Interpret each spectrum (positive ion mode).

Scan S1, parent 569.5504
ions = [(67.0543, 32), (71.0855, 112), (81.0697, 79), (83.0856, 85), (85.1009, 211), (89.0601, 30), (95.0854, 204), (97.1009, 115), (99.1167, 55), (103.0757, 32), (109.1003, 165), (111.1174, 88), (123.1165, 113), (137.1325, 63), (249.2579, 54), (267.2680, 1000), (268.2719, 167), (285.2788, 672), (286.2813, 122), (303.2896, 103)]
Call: Composition C36H73O4+; not identified further. (p = 1.00). RT 17.3 min.
Peak formulas, by exact mass: 303.2896 C18H39O3+; 285.2788 C18H37O2+; 267.2680 C18H35O+; 249.2579 C18H33+; 137.1325 C10H17+; 123.1165 C9H15+; 111.1174 C8H15+; 109.1003 C8H13+; 99.1167 C7H15+; 97.1009 C7H13+; 95.0854 C7H11+; 85.1009 C6H13+; 83.0856 C6H11+; 81.0697 C6H9+; 71.0855 C5H11+

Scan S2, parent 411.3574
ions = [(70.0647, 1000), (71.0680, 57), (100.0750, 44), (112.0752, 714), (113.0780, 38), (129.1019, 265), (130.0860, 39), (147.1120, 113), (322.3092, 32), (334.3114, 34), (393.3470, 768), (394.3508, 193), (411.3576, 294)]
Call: Likely formula C24H46N2O3 ([M+H]+, ion C24H47N2O3+). (p = 0.72). RT 13.2 min.
Peak formulas, by exact mass: 411.3576 precursor; 393.3470 C24H45N2O2+ (loss of H2O); 147.1120 C6H15N2O2+; 129.1019 C6H13N2O+; 112.0752 C6H10NO+; 100.0750 C5H10NO+; 70.0647 C4H8N+

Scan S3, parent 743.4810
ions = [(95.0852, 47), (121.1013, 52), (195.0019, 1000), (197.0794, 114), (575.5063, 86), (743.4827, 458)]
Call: Best ion formula, uncertain: C38H73NaO10P+. RT 22.1 min.
Peak formulas, by exact mass: 743.4827 precursor; 197.0794 C10H13O4+; 195.0019 C3H9NaO6P+; 121.1013 C9H13+; 95.0852 C7H11+

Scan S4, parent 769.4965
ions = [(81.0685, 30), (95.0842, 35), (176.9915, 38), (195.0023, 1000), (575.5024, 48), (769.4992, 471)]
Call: Likely formula C40H75O10P ([M+Na]+, ion C40H75NaO10P+). Likely class: Glycerophospholipids. (p = 0.96). RT 21.5 min.
Peak formulas, by exact mass: 769.4992 precursor; 195.0023 C3H9NaO6P+

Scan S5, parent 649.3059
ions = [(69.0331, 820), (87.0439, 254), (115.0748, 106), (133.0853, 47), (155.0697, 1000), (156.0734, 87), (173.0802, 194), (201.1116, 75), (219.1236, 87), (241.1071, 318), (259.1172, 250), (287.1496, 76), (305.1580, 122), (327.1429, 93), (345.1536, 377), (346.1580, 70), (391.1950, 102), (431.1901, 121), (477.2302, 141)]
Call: Likely formula C30H48O15 ([M+H]+, ion C30H49O15+). This ion alone may not settle the call. (p = 0.90). RT 10.9 min.
Peak formulas, by exact mass: 477.2302 C22H37O11+ (loss of C8H12O4); 431.1901 C20H31O10+; 391.1950 C18H31O9+; 345.1536 C16H25O8+; 327.1429 C16H23O7+; 305.1580 C14H25O7+; 287.1496 C14H23O6+; 259.1172 C12H19O6+; 241.1071 C12H17O5+; 219.1236 C10H19O5+; 201.1116 C10H17O4+; 173.0802 C8H13O4+; 155.0697 C8H11O3+; 133.0853 C6H13O3+; 115.0748 C6H11O2+; 87.0439 C4H7O2+; 69.0331 C4H5O+

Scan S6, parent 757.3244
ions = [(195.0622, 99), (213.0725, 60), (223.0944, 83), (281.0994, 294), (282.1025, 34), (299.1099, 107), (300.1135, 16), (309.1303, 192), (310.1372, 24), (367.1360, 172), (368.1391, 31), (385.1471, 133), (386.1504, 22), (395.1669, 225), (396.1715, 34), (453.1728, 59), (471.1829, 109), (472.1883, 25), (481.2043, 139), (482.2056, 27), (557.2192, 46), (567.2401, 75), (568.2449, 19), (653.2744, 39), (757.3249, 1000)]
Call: Likely formula C34H54O17 ([M+Na]+, ion C34H54NaO17+). Likely class: Carboxylic acids and derivatives. (p = 0.99). RT 11.5 min.
Structure candidates for C34H54O17 [M+Na]+, most likely first: CCOC(=O)CC(C)OC(=O)CC(C)OC(=O)CC(C)OC(=O)CC(C)OC(=O)CC(C)OC(=O)CC(C)OC(=O)CC(C)OC(=O)CC(C)O (in silico) 13%; CC(CC(=O)O)OC(=O)CC(C)OC(=O)CC(C)OC(=O)CC(C)OC(=O)CC(C)OC(=O)CC(C)OC(=O)CC(C)OC(=O)CC(O)C(C)C (in silico) 6%; something else 81%
Peak formulas, by exact mass: 757.3249 precursor; 213.0725 C8H14NaO5+; 195.0622 C8H12NaO4+

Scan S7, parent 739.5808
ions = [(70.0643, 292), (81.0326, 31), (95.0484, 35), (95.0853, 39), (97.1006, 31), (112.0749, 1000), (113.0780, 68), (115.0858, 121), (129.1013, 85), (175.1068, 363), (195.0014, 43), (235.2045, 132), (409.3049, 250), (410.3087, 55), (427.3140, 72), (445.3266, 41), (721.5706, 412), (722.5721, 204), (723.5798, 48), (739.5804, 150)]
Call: Formula only (level 4): C42H78N2O8, [M+H]+. RT 19.9 min.
Peak formulas, by exact mass: 739.5804 precursor; 721.5706 C42H77N2O7+ (loss of H2O); 445.3266 C23H45N2O6+; 427.3140 C23H43N2O5+; 409.3049 C23H41N2O4+; 235.2045 C16H27O+; 175.1068 C7H15N2O3+; 129.1013 C6H13N2O+; 115.0858 C5H11N2O+; 112.0749 C6H10NO+; 70.0643 C4H8N+

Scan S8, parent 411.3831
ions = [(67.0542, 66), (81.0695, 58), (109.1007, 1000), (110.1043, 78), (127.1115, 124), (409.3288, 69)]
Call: Composition C26H51O3+; not identified further. Likely class: Fatty Acyls. (p = 1.00). RT 17.8 min.
Peak formulas, by exact mass: 127.1115 C8H15O+; 109.1007 C8H13+; 81.0695 C6H9+; 67.0542 C5H7+

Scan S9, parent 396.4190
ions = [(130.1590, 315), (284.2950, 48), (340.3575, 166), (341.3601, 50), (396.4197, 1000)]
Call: Likely formula C26H53NO ([M+H]+, ion C26H54NO+). Likely class: Fatty Acyls. (p = 0.97). RT 20.9 min.
Structure candidates for C26H53NO [M+H]+, most likely first: N,N-dibutyloctadecanamide, CCCCCCCCCCCCCCCCCC(=O)N(CCCC)CCCC 24%; N,N-bis(2-methylpropyl)octadecanamide, CCCCCCCCCCCCCCCCCC(=O)N(CC(C)C)CC(C)C 21%; N,N-di(butan-2-yl)octadecanamide, CCCCCCCCCCCCCCCCCC(=O)N(C(C)CC)C(C)CC 4%; something else 51%
Peak formulas, by exact mass: 396.4197 precursor; 340.3575 C22H46NO+ (loss of C4H8); 284.2950 C18H38NO+ (loss of C8H16); 130.1590 C8H20N+

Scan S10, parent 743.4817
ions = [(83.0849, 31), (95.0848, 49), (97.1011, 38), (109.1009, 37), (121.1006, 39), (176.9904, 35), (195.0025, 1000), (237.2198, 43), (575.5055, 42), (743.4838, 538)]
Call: Likely formula C38H73O10P ([M+Na]+, ion C38H73NaO10P+). Likely class: Glycerophospholipids. (p = 0.97). RT 21.4 min.
Peak formulas, by exact mass: 743.4838 precursor; 575.5055 C37H67O4+ (loss of CH6NaO6P); 195.0025 C3H9NaO6P+; 95.0848 C7H11+

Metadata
Sample origin: Burkholderia cenocepacia
Instrument: impact II
Preparation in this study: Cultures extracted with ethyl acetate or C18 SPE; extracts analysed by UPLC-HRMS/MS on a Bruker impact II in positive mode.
Medium: M9 minimal medium
Extract: ethyl acetate
Method: positive mode, impact II
Genotype: wild type
Strain: J2315
Data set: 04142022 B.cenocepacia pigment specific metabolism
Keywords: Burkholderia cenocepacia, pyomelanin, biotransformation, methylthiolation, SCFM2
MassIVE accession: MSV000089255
